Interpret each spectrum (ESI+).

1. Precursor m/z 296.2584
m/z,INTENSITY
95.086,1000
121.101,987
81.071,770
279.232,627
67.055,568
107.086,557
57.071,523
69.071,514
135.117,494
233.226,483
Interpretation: The ion is C18H34NO2+. (p = 1.00). It comes off at 285 s.
Peak formulas, by exact mass: 233.226 C17H29+ (CH5NO2 lost) | 135.117 C10H15+ | 121.101 C9H13+ | 107.086 C8H11+ | 95.086 C7H11+ | 81.071 C6H9+ | 69.071 C5H9+ | 67.055 C5H7+ | 57.071 C4H9+

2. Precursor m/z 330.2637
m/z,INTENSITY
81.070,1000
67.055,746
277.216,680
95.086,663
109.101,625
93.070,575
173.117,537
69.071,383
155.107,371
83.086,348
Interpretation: C18H36NO4+; most likely C18H32O4 as [M+NH4]+. No structure assigned. (p = 0.99). It comes off at 290 s.
Peak formulas, by exact mass: 277.216 C18H29O2+ (2 H2O + NH3 lost) | 173.117 C9H17O3+ | 155.107 C9H15O2+ | 109.101 C8H13+ | 95.086 C7H11+ | 93.070 C7H9+ | 83.086 C6H11+ | 81.070 C6H9+ | 69.071 C5H9+ | 67.055 C5H7+

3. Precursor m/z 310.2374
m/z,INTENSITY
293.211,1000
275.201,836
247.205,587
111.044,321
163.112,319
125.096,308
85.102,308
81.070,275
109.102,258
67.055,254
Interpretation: The ion is C18H32NO3+. (p = 1.00). It comes off at 290 s.
Peak formulas, by exact mass: 293.211 C18H29O3+ (NH3 lost) | 275.201 C18H27O2+ (H2O + NH3 lost) | 247.205 C17H27O+ (CH5NO2 lost) | 163.112 C11H15O+ | 125.096 C8H13O+ | 111.044 C6H7O2+ | 109.102 C8H13+ | 85.102 C6H13+ | 81.070 C6H9+ | 67.055 C5H7+

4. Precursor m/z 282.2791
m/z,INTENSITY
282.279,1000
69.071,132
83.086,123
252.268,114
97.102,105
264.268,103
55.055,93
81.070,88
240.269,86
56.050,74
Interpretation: The ion is C18H36NO+. (p = 0.99). It comes off at 293 s.
Peak formulas, by exact mass: 282.279 C18H36NO+ (precursor) | 264.268 C18H34N+ (H2O lost) | 252.268 C17H34N+ (CH2O lost) | 240.269 C16H34N+ (C2H2O lost) | 97.102 C7H13+ | 83.086 C6H11+ | 81.070 C6H9+ | 69.071 C5H9+ | 56.050 C3H6N+ | 55.055 C4H7+

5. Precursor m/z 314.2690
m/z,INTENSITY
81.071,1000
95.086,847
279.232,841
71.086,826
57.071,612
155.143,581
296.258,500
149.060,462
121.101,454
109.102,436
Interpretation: The ion is C18H36NO3+. (p = 1.00). It comes off at 297 s.
Peak formulas, by exact mass: 279.232 C18H31O2+ (H2O + NH3 lost) | 155.143 C10H19O+ | 121.101 C9H13+ | 109.102 C8H13+ | 95.086 C7H11+ | 81.071 C6H9+ | 71.086 C5H11+ | 57.071 C4H9+

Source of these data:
Organism or sample type: Homo sapiens
Mass spectrometer: Q Exactive
Study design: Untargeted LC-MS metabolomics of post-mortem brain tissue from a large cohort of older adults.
Material: brain tissue
Title: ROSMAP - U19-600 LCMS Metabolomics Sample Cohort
Keywords: brain
